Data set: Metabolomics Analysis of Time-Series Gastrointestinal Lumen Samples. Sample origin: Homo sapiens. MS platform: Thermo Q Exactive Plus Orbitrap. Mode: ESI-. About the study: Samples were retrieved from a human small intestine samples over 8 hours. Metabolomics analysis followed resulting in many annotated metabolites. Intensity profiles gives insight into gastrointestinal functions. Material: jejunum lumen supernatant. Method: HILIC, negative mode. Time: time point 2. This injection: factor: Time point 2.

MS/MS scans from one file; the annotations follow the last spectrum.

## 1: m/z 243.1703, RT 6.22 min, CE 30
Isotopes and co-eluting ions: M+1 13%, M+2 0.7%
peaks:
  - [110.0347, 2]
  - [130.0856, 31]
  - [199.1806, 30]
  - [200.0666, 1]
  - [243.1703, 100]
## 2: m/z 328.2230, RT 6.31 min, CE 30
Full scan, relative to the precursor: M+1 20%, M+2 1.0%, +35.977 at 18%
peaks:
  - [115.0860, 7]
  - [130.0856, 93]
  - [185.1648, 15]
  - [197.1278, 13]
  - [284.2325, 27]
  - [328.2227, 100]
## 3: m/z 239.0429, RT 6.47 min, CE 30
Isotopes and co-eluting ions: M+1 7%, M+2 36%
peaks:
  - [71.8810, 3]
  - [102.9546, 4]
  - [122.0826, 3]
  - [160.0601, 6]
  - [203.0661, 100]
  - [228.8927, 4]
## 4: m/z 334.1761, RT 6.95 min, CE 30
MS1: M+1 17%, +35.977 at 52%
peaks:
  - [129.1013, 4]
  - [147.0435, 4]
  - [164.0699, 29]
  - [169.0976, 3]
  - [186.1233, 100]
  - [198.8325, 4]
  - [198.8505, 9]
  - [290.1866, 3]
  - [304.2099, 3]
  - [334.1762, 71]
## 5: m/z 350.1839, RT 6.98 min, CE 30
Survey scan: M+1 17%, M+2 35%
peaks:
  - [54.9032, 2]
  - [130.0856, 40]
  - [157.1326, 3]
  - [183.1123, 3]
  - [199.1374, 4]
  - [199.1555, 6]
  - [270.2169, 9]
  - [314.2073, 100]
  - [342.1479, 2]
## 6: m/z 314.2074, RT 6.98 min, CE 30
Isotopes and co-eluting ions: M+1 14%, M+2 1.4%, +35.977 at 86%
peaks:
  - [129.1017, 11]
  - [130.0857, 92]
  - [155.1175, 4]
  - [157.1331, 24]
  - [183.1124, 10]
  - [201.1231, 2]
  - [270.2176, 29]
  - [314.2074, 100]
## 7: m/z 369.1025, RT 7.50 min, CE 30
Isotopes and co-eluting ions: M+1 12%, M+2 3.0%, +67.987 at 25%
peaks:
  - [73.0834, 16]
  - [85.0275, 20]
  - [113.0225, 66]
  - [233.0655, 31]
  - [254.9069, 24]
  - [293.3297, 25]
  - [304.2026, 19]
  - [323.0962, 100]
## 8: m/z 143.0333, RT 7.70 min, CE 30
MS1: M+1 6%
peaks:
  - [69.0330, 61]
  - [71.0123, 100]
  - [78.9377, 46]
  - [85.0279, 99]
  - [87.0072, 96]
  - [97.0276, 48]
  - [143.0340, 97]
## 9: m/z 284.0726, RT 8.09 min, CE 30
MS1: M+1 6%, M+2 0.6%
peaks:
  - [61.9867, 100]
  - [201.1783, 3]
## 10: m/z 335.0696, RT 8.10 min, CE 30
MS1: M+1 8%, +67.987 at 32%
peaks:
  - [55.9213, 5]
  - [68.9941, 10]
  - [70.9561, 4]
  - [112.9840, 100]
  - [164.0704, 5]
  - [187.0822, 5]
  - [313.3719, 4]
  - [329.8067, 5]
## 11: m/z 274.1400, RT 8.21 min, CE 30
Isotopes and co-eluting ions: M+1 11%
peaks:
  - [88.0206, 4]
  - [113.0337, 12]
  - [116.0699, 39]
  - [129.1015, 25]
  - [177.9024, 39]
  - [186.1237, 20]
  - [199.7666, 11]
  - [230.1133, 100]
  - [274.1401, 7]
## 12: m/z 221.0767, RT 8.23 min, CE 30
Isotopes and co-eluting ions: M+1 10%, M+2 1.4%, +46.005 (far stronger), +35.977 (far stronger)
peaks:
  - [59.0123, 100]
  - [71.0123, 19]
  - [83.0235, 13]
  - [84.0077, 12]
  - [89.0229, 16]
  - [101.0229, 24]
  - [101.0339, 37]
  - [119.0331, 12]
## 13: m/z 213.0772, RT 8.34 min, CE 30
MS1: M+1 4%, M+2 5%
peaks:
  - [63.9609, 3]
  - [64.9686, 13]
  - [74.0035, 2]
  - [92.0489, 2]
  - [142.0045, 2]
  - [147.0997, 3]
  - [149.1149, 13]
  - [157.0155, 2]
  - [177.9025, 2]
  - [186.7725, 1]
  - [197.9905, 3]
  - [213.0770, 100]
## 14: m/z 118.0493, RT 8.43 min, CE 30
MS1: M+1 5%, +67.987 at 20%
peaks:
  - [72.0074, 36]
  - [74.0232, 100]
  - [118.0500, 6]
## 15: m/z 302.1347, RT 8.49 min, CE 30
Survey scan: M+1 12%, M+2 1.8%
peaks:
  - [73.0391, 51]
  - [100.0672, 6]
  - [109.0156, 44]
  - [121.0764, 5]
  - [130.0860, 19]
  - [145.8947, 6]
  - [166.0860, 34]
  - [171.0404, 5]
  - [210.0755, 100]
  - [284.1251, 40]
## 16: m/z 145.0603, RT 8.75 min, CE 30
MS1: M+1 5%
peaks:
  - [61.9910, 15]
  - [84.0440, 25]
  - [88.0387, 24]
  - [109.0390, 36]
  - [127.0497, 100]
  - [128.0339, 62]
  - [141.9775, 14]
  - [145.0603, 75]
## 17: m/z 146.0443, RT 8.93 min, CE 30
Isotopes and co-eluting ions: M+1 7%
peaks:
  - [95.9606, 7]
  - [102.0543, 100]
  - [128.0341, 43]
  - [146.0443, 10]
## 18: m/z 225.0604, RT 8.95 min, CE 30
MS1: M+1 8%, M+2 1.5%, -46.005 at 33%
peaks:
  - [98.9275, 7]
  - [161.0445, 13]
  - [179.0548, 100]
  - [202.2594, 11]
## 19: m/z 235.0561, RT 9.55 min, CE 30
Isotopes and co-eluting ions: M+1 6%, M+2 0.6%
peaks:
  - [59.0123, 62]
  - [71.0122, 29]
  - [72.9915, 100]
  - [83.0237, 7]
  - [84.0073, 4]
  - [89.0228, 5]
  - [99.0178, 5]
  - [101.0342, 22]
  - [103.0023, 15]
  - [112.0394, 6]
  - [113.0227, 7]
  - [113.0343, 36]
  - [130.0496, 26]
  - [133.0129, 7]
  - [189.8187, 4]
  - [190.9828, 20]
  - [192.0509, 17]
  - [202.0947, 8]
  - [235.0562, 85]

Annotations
1 (243.1703): Likely formula C12H24N2O3 ([M-H]-, ion C12H23N2O3-). (p = 0.93).
Candidates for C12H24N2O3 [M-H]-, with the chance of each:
- H-Leu-Ile-OH, CCC(C)C(NC(=O)C(N)CC(C)C)C(=O)O (24%)
- Leucylleucine, CC(C)CC(N)C(=O)NC(CC(C)C)C(=O)O (13%)
- H-Ile-Leu-OH, CCC(C)C(N)C(=O)NC(CC(C)C)C(=O)O (4%)
- CCCNC(C)C(=O)NC(C(=O)O)C(C)CC (in silico) (3%)
- not listed (56%)
2 (328.2230): Likely formula C16H31N3O4 ([M-H]-, ion C16H30N3O4-).
Candidates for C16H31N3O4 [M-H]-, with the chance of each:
- Val-Val-Ile, CCC(C)C(NC(=O)C(NC(=O)C(N)C(C)C)C(C)C)C(=O)O (10%)
- Val-Val-Leu, CC(C)CC(NC(=O)C(NC(=O)C(N)C(C)C)C(C)C)C(=O)O (9%)
- not listed (81%)
3 (239.0429): Likely formula C7H12N2O5 ([M+Cl]-, ion C7H12ClN2O5-). This ion alone may not settle the call. (p = 0.91)
4 (334.1761): Likely formula C17H25N3O4 ([M-H]-, ion C17H24N3O4-).
Candidates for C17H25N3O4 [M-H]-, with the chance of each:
- Gly-Leu-Phe, CC(C)CC(NC(=O)CN)C(=O)NC(Cc1ccccc1)C(=O)O (7%)
- Gly-Ile-Phe, CCC(C)C(NC(=O)CN)C(=O)NC(Cc1ccccc1)C(=O)O (4%)
- not listed (89%)
5 (350.1839): Likely formula C15H29N3O4 ([M+Cl]-, ion C15H29ClN3O4-). This ion alone may not settle the call. (p = 0.91)
6 (314.2074): Likely formula C15H29N3O4 ([M-H]-, ion C15H28N3O4-). (p = 0.97).
Candidates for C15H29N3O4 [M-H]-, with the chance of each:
- Ala-Ile-Ile, CCC(C)C(NC(=O)C(NC(=O)C(C)N)C(C)CC)C(=O)O (6%)
- Ala-Leu-Leu, CC(C)CC(NC(=O)C(CC(C)C)NC(=O)C(C)N)C(=O)O (4%)
- not listed (90%)
7 (369.1025): The ion is C13H21O12-.
8 (143.0333): The ion is C6H7O4-.
9 (284.0726): Unknown.
10 (335.0696): The ion is C9H16N2NaO10-. This ion alone may not settle the call. (p = 0.90)
11 (274.1400): Likely formula C11H21N3O5 ([M-H]-, ion C11H20N3O5-).
Candidates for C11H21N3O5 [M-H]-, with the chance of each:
- Thr-Gly-Val, CC(C)C(NC(=O)CNC(=O)C(N)C(C)O)C(=O)O (45%)
- not listed (55%)
12 (221.0767): Assigned ions: 101.0339 C3H5N2O2-, 101.0229 C4H5O3-, 89.0229 C3H5O3-, 83.0235 C3H3N2O-, 71.0123 C3H3O2-, 59.0123 C2H3O2-. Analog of N-acetylglucosamine (CC(O)=NC1C(O)OC(CO)C(O)C1O); mass difference +0.9952, +N -CH. Ion C7H13N2O6-, neutral C7H14N2O6.
13 (213.0772): Unknown.
14 (118.0493): Fragment formulas: 74.0232 C2H4NO2-, 72.0074 C2H2NO2-. C4H9NO3, seen as [M-H]-; assigned to threonine, CC(O)C(N)C(=O)O. Likely class: Carboxylic acids and derivatives. (p = 0.93).
Candidates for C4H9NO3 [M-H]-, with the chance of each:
- threonine, CC(O)C(N)C(=O)O (93%)
- not listed (7%)
15 (302.1347): Fragments: 210.0755 C10H12NO4-, 166.0860 C9H12NO2-, 73.0391 C2H5N2O-. Likely formula C12H21N3O6 ([M-H]-, ion C12H20N3O6-). (p = 0.97).
Candidates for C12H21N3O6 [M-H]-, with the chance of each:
- Gly-Asp-Ile, CCC(C)C(NC(=O)C(CC(=O)O)NC(=O)CN)C(=O)O (16%)
- Gly-Asp-Leu, CC(C)CC(NC(=O)C(CC(=O)O)NC(=O)CN)C(=O)O (11%)
- not listed (73%)
16 (145.0603): The ion is C5H9N2O3-. Likely class: Carboxylic acids and derivatives.
17 (146.0443): Likely formula C5H9NO4 ([M-H]-, ion C5H8NO4-). (p = 0.96).
Candidates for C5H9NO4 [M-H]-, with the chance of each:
- glutamic acid, NC(CCC(=O)O)C(=O)O (44%)
- threo-beta-Methylaspartic acid, CC(C(=O)O)C(N)C(=O)O (11%)
- 5-amino-4-hydroxy-5-oxopentanoic acid, NC(=O)C(O)CCC(=O)O (in silico) (3%)
- not listed (42%)
18 (225.0604): Fragment formulas: 179.0548 C6H11O6-, 161.0445 C6H9O5-. The ion is C7H13O8-. (p = 1.00)
19 (235.0561): Likely formula C7H12N2O7 ([M-H]-, ion C7H11N2O7-). (p = 0.98).
Candidates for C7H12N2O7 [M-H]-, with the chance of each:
- NC(=O)NC(C=O)C(O)C(O)C(O)C(=O)O (in silico) (15%)
- not listed (85%)
